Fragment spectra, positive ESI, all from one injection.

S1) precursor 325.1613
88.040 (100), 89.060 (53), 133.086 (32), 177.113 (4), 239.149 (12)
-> Precursor ion composition C12H25N2O8+; no structure assigned. It comes off at 506 s.
Annotated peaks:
- 239.149 C10H23O6+ (loss of C2H2N2O2)
- 177.113 C8H17O4+
- 133.086 C6H13O3+
- 89.060 C4H9O2+
- 88.040 C3H6NO2+

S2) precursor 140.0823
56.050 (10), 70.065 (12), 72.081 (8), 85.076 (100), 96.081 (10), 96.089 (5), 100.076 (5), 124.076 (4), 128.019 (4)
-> Ion formula C6H10N3O+; adduct and structure open. Confidence 0.99. It comes off at 448 s.
Annotated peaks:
- 100.076 C5H10NO+ (loss of CN2)
- 85.076 C4H9N2+ (loss of C2HNO)
- 72.081 C4H10N+ (loss of C2N2O)
- 70.065 C4H8N+ (loss of C2H2N2O)
- 56.050 C3H6N+ (loss of C3H4N2O)

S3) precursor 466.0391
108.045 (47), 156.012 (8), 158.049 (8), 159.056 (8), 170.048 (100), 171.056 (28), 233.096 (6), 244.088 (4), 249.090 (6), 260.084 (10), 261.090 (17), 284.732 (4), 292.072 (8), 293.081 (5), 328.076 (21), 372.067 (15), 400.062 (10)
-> Ion C18H16N3O8S2+, likely [M+H]+ of C18H15N3O8S2; structure open. Class: Naphthalenes. Confidence 0.98. It comes off at 450 s.
Annotated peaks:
- 328.076 C16H14N3O3S+
- 292.072 C16H10N3O3+
- 261.090 C16H11N3O+•
- 260.084 C16H10N3O+
- 244.088 C16H10N3+
- 171.056 C10H7N2O+
- 159.056 C9H7N2O+
- 156.012 C6H6NO2S+
- 108.045 C6H6NO+

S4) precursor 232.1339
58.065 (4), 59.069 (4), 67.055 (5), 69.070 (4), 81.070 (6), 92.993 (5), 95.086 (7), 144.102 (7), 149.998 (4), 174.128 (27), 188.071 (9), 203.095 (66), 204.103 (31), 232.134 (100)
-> Ion C14H18NO2+, likely [M+H]+ of C14H17NO2; structure open. Confidence 0.96. It comes off at 945 s.
Possible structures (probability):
- 7-Diethylamino-4-methylcoumarin, CCN(CC)c1ccc2c(C)cc(=O)oc2c1 as [M+H]+, p=0.30
- CCCN1CCOC2c3cc(O)ccc3OCC21 as [M+H-H2O]+, p=0.05
- other, p=0.65
Annotated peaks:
- 232.134 C14H18NO2+ (precursor)
- 204.103 C12H14NO2+ (loss of C2H4)
- 203.095 C12H13NO2+•
- 188.071 C11H10NO2+ (loss of C3H8)
- 174.128 C12H16N+ (loss of C2H2O2)
- 144.102 C7H14NO2+ (loss of C7H4)
- 95.086 C7H11+
- 81.070 C6H9+
- 69.070 C5H9+
- 67.055 C5H7+
- 58.065 C3H8N+

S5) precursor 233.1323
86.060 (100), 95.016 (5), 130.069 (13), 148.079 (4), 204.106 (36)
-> Level 4: C10H20N2O2S | [M+H]+. It comes off at 504 s.
Annotated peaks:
- 204.106 C9H18NO2S+ (loss of CH3N)
- 148.079 C6H14NOS+ (loss of C4H7NO)
- 130.069 C6H12NS+
- 95.016 C2H7O2S+
- 86.060 C4H8NO+

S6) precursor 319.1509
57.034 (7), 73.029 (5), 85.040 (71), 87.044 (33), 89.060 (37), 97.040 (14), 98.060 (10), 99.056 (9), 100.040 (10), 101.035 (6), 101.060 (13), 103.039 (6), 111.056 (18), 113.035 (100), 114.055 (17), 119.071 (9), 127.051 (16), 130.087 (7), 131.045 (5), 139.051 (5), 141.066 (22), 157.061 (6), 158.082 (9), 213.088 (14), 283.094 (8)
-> Ion C13H23N2O7+, likely [M+H]+ of C13H22N2O7; structure open. Confidence 0.91. It comes off at 488 s.
Annotated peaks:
- 213.088 C9H13N2O4+
- 158.082 C7H12NO3+
- 157.061 C6H9N2O3+
- 141.066 C6H9N2O2+
- 139.051 C6H7N2O2+
- 131.045 C4H7N2O3+
- 130.087 C6H12NO2+
- 127.051 C5H7N2O2+
- 119.071 C5H11O3+
- 114.055 C5H8NO2+
- 113.035 C4H5N2O2+
- 111.056 C5H7N2O+
- 103.039 C4H7O3+
- 101.060 C5H9O2+
- 101.035 C3H5N2O2+
- 100.040 C4H6NO2+
- 99.056 C4H7N2O+
- 98.060 C5H8NO+
- 97.040 C4H5N2O+
- 89.060 C4H9O2+
- 87.044 C4H7O2+
- 85.040 C3H5N2O+
- 73.029 C3H5O2+
- 57.034 C3H5O+

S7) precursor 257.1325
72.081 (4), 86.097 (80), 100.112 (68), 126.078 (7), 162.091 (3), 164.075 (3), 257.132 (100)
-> Ion C12H21N2O2S+, likely [M+H]+ of C12H20N2O2S; structure open. Class: Benzene and substituted derivatives. Confidence 0.98. It comes off at 585 s.
Possible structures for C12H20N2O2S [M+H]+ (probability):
- 4-[2-(diethylamino)ethylsulfonyl]aniline, CCN(CC)CCS(=O)(=O)c1ccc(N)cc1, p=0.34
- 2-[2-(diethylamino)ethylsulfonyl]aniline, CCN(CC)CCS(=O)(=O)c1ccccc1N, p=0.04
- other, p=0.62
Annotated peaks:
- 257.132 C12H21N2O2S+ (precursor)
- 164.075 C6H14NO2S+ (loss of C6H7N)
- 162.091 C10H12NO+ (loss of C2H9NOS)
- 100.112 C6H14N+
- 86.097 C5H12N+
- 72.081 C4H10N+

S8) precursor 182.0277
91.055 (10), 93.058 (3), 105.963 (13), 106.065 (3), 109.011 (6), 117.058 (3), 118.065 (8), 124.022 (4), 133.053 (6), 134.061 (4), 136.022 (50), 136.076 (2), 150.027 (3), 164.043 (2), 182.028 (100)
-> Best ion formula, uncertain: C8H8NO2S+. Confidence 0.63. It comes off at 528 s.
Annotated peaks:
- 182.028 C8H8NO2S+ (precursor)
- 136.022 C7H6NS+ (loss of CH2O2)
- 134.061 C8H8NO+ (loss of OS)
- 133.053 C8H7NO+•
- 124.022 C6H6NS+ (loss of C2H2O2)
- 118.065 C8H8N+ (loss of O2S)
- 109.011 C6H5S+ (loss of C2H3NO2)
- 106.065 C7H8N+ (loss of CO2S)
- 91.055 C7H7+ (loss of CHNO2S)

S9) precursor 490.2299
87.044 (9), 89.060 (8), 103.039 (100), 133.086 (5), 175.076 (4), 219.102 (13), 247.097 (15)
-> Level 4: C22H32O11 | [M+NH4]+. It comes off at 469 s.
Annotated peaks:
- 247.097 C14H15O4+
- 219.102 C13H15O3+
- 175.076 C11H11O2+
- 133.086 C6H13O3+
- 103.039 C4H7O3+
- 89.060 C4H9O2+
- 87.044 C4H7O2+

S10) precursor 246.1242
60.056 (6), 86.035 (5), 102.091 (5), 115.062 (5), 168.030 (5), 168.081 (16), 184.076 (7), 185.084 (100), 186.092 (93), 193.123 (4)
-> Best formula C13H15N3O2 as [M+H]+; not identified further. It comes off at 615 s.
Annotated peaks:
- 186.092 C12H12NO+ (loss of CH4N2O)
- 185.084 C12H11NO+•
- 184.076 C12H10NO+ (loss of CH6N2O)
- 168.081 C12H10N+ (loss of CH6N2O2)
- 102.091 C5H12NO+

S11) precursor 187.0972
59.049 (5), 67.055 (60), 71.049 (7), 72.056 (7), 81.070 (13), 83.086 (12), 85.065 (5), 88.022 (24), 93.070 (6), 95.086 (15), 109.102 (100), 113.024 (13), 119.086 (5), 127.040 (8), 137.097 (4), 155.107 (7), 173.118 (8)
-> Ion formula C9H15O4+; adduct and structure open. Confidence 1.00. It comes off at 873 s.
Annotated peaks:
- 127.040 C6H7O3+ (loss of C3H8O)
- 113.024 C5H5O3+ (loss of C4H10O)
- 109.102 C8H13+ (loss of CH2O4)
- 95.086 C7H11+ (loss of C2H4O4)
- 93.070 C7H9+ (loss of C2H6O4)
- 85.065 C5H9O+
- 83.086 C6H11+
- 81.070 C6H9+
- 71.049 C4H7O+
- 67.055 C5H7+
- 59.049 C3H7O+

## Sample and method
Acquired on: Q Exactive
Preparation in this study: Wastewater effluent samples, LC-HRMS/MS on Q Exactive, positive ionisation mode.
Run details: method: positive mode LC-MS/MS Q Exactive; material: wastewater effluent
Project: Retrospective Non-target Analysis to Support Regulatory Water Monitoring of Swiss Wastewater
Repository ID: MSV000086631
